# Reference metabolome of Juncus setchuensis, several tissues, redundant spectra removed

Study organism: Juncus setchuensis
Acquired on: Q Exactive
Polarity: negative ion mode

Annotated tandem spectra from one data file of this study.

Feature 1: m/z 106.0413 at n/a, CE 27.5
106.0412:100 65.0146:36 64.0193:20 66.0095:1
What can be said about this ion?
Assigned ions: 65.0146 C3HN2-, 64.0193 C4H2N-. Likely formula C5H5N3 ([M-H]-, ion C5H4N3-).
Ranked candidates for C5H5N3 [M-H]-: 2-(1-aminoethylidene)propanedinitrile, CC(N)=C(C#N)C#N, p=6%; CC(CC#N)=NC#N (in silico), p=5%; other, p=89%

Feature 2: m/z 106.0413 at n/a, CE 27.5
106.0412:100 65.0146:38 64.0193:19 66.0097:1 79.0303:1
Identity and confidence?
Main product ions: 65.0146 C3HN2-, 64.0193 C4H2N-. Likely formula C5H5N3 ([M-H]-, ion C5H4N3-).
Ranked candidates for C5H5N3 [M-H]-: 2-(1-aminoethylidene)propanedinitrile, CC(N)=C(C#N)C#N, p=6%; CC(CC#N)=NC#N (in silico), p=5%; other, p=89%

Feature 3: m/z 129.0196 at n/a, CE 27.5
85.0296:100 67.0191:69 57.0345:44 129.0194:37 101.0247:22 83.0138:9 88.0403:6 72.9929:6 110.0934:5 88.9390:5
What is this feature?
Main product ions: 85.0296 C4H5O2-, 67.0191 C4H3O-. Composition C5H5O4-; not identified further.

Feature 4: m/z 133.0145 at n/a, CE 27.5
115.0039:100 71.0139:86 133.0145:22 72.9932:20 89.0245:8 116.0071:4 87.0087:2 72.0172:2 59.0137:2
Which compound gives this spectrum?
Fragment formulas: 115.0039 C4H3O4-, 71.0139 C3H3O2-. Composition C4H5O5-; not identified further. Class: Hydroxy acids and derivatives.

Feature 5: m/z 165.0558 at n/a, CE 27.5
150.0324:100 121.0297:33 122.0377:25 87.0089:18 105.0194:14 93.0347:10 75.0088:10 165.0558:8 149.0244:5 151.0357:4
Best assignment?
Assigned ions: 121.0297 C7H5O2-, 87.0089 C3H3O3-. Composition C9H9O3-; not identified further. Class: Phenols.

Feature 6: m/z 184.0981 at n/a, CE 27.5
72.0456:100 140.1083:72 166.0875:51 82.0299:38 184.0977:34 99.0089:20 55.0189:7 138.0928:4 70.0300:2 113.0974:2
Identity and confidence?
Main product ions: 166.0875 C9H12NO2-, 140.1083 C8H14NO-, 82.0299 C4H4NO-, 72.0456 C3H6NO-. Composition C9H14NO3-; not identified further. Class: Fatty Acyls.

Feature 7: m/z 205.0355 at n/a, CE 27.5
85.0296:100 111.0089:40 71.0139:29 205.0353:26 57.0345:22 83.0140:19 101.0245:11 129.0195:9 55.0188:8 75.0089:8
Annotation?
Peaks explained: 111.0089 C5H3O3-, 85.0296 C4H5O2-. Likely formula C7H10O7 ([M-H]-, ion C7H9O7-).

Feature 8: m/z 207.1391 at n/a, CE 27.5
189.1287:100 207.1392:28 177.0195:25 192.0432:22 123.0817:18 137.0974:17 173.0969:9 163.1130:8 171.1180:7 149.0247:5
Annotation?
Main product ions: 189.1287 C13H17O-, 137.0974 C9H13O-, 123.0817 C8H11O-. Composition C13H19O2-; not identified further.

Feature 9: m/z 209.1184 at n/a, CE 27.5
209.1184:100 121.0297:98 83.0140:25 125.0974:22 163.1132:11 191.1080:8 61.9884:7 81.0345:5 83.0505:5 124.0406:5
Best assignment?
Fragments: 191.1080 C12H15O2-, 163.1132 C11H15O-, 125.0974 C8H13O-, 121.0297 C7H5O2-, 83.0140 C4H3O2-, 81.0345 C5H5O-. Composition C12H17O3-; not identified further.

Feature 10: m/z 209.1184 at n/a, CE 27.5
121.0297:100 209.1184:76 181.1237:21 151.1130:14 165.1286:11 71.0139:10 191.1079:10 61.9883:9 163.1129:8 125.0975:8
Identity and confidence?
Peaks explained: 181.1237 C11H17O2-, 165.1286 C11H17O-, 151.1130 C10H15O-, 121.0297 C7H5O2-. Composition C12H17O3-; not identified further.

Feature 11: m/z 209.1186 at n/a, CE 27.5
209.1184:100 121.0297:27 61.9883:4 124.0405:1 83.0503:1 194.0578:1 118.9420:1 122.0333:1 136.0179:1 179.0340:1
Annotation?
Composition C12H17O3-; not identified further.

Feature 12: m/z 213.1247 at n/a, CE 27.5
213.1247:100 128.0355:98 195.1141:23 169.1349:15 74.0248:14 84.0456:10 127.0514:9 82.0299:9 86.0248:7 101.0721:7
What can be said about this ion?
Main product ions: 195.1141 C10H15N2O2-, 128.0355 C5H6NO3-. Likely formula C10H18N2O3 ([M-H]-, ion C10H17N2O3-). Class: Carboxylic acids and derivatives.
Ranked candidates for C10H18N2O3 [M-H]-: 2-amino-5-(cyclopentylamino)-5-oxopentanoic acid, NC(CCC(=O)NC1CCCC1)C(=O)O, p=32%; other, p=68%

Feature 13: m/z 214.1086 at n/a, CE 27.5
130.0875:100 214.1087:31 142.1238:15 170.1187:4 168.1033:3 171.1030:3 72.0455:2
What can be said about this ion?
Assigned ions: 142.1238 C8H16NO-, 130.0875 C6H12NO2-. Composition C10H16NO4-; not identified further. Class: Carboxylic acids and derivatives.

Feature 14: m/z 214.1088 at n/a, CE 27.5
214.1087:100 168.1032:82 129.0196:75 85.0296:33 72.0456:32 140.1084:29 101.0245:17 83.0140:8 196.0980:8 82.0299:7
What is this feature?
Peaks explained: 168.1032 C9H14NO2-, 140.1084 C8H14NO-, 129.0196 C5H5O4-, 101.0245 C4H5O3-, 85.0296 C4H5O2-, 72.0456 C3H6NO-. Composition C10H16NO4-; not identified further.

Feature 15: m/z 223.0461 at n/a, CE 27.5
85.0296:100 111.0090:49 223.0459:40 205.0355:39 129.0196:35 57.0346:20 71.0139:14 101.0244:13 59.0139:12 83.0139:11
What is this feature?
Fragments: 205.0355 C7H9O7-, 129.0196 C5H5O4-, 111.0090 C5H3O3-, 85.0296 C4H5O2-. Likely formula C7H12O8 ([M-H]-, ion C7H11O8-). Class: Organooxygen compounds.
Ranked candidates for C7H12O8 [M-H]-: 2,3,5-trihydroxy-4-methoxyhexanedioic acid, COC(C(O)C(=O)O)C(O)C(O)C(=O)O, p=40%; 2,3,5,6-tetrahydroxyheptanedioic acid, O=C(O)C(O)C(O)CC(O)C(O)C(=O)O, p=5%; 2,3,4,5-tetrahydroxy-3-methylhexanedioic acid, CC(O)(C(O)C(=O)O)C(O)C(O)C(=O)O, p=4%; 2,3,4,5-tetrahydroxy-2-methylhexanedioic acid, CC(O)(C(=O)O)C(O)C(O)C(O)C(=O)O, p=3%; other, p=48%

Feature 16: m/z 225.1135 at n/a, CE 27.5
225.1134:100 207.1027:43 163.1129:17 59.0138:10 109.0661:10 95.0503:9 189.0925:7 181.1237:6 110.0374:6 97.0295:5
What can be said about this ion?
Peaks explained: 207.1027 C12H15O3-, 163.1129 C11H15O-. Composition C12H17O4-; not identified further.

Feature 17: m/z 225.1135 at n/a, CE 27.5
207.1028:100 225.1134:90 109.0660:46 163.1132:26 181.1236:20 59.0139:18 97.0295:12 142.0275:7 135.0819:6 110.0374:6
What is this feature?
Fragment formulas: 207.1028 C12H15O3-, 109.0660 C7H9O-. Composition C12H17O4-; not identified further.

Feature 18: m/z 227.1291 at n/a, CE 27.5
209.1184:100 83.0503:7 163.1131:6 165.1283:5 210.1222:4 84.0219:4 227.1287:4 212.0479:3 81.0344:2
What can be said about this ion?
Peaks explained: 209.1184 C12H17O3-, 163.1131 C11H15O-, 83.0503 C5H7O-. Composition C12H19O4-; not identified further.

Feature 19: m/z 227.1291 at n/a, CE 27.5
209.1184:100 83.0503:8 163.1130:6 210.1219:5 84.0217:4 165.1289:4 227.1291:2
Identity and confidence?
Peaks explained: 209.1184 C12H17O3-, 163.1130 C11H15O-, 83.0503 C5H7O-. Composition C12H19O4-; not identified further.

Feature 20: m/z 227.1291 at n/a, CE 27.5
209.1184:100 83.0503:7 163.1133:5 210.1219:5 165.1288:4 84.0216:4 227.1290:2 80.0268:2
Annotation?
Fragments: 209.1184 C12H17O3-, 165.1288 C11H17O-, 163.1133 C11H15O-, 83.0503 C5H7O-. Composition C12H19O4-; not identified further.

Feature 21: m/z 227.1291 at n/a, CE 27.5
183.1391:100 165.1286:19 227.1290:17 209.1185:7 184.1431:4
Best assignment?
Assigned ions: 183.1391 C11H19O2-, 165.1286 C11H17O-. Composition C12H19O4-; not identified further. Class: Fatty Acyls.

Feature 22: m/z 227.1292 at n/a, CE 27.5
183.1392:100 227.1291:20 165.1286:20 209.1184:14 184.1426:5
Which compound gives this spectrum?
Assigned ions: 183.1392 C11H19O2-, 165.1286 C11H17O-. Composition C12H19O4-; not identified further. Class: Fatty Acyls.

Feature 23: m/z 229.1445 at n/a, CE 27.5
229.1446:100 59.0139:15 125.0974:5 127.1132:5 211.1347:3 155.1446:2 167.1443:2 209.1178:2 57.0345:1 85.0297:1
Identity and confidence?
Fragments: 211.1347 C12H19O3-, 167.1443 C11H19O-, 155.1446 C10H19O-, 127.1132 C8H15O-, 125.0974 C8H13O-, 59.0139 C2H3O2-. Composition C12H21O4-; not identified further.

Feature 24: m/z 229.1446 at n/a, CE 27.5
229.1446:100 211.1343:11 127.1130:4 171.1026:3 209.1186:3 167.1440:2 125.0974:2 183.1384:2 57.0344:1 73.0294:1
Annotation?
Composition C12H21O4-; not identified further.

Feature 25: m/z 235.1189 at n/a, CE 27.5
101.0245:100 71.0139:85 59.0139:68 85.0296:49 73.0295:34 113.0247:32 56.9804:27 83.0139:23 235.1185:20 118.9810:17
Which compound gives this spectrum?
Peaks explained: 101.0245 C4H5O3-, 71.0139 C3H3O2-. Likely formula C10H20O6 ([M-H]-, ion C10H19O6-). Class: Organooxygen compounds.
Ranked candidates for C10H20O6 [M-H]-: 2-(hydroxymethyl)-6-(2-methylpropoxy)oxane-3,4,5-triol, CC(C)COC1OC(CO)C(O)C(O)C1O, p=8%; Butyl-a-glucopyranoside, CCCCOC1OC(CO)C(O)C(O)C1O, p=5%; 2,5-bis(hydroxymethyl)-2-(2-methylpropoxy)oxolane-3,4-diol, CC(C)COC1(CO)OC(CO)C(O)C1O, p=3%; other, p=84%

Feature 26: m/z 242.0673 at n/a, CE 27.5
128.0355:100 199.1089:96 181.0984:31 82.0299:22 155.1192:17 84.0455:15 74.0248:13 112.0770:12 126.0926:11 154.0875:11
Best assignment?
Fragments: 128.0355 C5H6NO3-, 82.0299 C4H4NO-. Composition C10H12NO6-; not identified further.

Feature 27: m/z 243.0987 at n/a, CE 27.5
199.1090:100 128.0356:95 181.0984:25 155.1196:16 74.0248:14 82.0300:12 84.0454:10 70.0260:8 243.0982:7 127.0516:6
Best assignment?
Fragments: 199.1090 C9H15N2O3-, 181.0984 C9H13N2O2-, 155.1196 C8H15N2O-, 128.0356 C5H6NO3-. Likely formula C10H16N2O5 ([M-H]-, ion C10H15N2O5-). Class: Carboxylic acids and derivatives.
Ranked candidates for C10H16N2O5 [M-H]-: C=C(C)C(NC(=O)CCC(N)C(=O)O)C(=O)O (in silico), p=15%; other, p=85%

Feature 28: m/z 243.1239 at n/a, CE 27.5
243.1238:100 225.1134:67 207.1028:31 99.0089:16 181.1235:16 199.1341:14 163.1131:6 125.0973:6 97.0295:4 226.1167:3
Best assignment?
Fragment formulas: 225.1134 C12H17O4-, 207.1028 C12H15O3-, 181.1235 C11H17O2-, 99.0089 C4H3O3-. 4-Oxododecanedioic acid, C12H20O5, [M-H]-, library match (level 2). SMILES C(CC(=O)O)C(=O)CCCCCCCC(=O)O Shorthand FA 12:2;O3. Stereochemistry is not determined. Class: Organic acids and derivatives > Keto acids and derivatives.

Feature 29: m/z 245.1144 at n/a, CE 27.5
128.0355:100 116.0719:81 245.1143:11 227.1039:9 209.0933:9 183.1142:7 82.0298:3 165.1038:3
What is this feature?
Peaks explained: 227.1039 C10H15N2O4-, 209.0933 C10H13N2O3-, 128.0355 C5H6NO3-, 116.0719 C5H10NO2-. Composition C10H17N2O5-; not identified further. Class: Carboxylic acids and derivatives.

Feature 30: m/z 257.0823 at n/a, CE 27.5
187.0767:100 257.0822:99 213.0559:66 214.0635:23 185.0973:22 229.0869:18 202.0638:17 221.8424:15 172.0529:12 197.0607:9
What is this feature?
Main product ions: 213.0559 C13H9O3-, 187.0767 C12H11O2-, 185.0973 C13H13O-. Likely formula C15H14O4 ([M-H]-, ion C15H13O4-).

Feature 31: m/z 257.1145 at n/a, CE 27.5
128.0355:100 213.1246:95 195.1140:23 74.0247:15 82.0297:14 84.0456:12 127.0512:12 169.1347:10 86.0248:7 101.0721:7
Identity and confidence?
Peaks explained: 213.1246 C10H17N2O3-, 128.0355 C5H6NO3-. Likely formula C11H18N2O5 ([M-H]-, ion C11H17N2O5-).

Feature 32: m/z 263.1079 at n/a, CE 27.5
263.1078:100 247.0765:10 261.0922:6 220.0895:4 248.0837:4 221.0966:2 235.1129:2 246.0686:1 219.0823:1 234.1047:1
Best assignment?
Peaks explained: 247.0765 C17H11O2-, 235.1129 C17H15O-, 219.0823 C16H11O-. Composition C18H15O2-; not identified further.

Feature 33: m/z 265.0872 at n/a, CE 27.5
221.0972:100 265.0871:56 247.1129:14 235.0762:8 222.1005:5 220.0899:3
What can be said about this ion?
Fragment formulas: 235.0762 C16H11O2-, 221.0972 C16H13O-. Likely formula C17H14O3 ([M-H]-, ion C17H13O3-).
Ranked candidates for C17H14O3 [M-H]-: 2-(3-phenyl-1-benzofuran-7-yl)propanoic acid, CC(C(=O)O)c1cccc2c(-c3ccccc3)coc12, p=33%; other, p=67%

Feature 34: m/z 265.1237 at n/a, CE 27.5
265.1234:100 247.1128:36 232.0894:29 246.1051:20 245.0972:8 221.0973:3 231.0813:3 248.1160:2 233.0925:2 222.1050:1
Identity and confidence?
Assigned ions: 247.1128 C18H15O-, 231.0813 C17H11O-, 221.0973 C16H13O-. Composition C18H17O2-; not identified further.

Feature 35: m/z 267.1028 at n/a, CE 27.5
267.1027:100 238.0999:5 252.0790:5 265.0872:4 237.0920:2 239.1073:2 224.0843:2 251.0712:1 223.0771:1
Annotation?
Main product ions: 251.0712 C16H11O3-, 237.0920 C16H13O2-. Composition C17H15O3-; not identified further.

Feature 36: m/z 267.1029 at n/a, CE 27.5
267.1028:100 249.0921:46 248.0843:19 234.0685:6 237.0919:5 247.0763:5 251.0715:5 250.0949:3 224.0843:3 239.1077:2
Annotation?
Assigned ions: 251.0715 C16H11O3-, 249.0921 C17H13O2-, 237.0919 C16H13O2-. Composition C17H15O3-; not identified further.

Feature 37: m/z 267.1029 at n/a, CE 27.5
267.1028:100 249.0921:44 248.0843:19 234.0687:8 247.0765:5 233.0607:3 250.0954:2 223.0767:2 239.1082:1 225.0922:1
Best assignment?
Fragments: 249.0921 C17H13O2-, 233.0607 C16H9O2-. Composition C17H15O3-; not identified further.

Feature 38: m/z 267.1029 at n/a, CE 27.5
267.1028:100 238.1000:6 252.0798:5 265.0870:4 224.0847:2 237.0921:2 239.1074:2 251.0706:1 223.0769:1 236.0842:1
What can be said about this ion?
Main product ions: 239.1074 C16H15O2-, 237.0921 C16H13O2-, 223.0769 C15H11O2-. Composition C17H15O3-; not identified further.
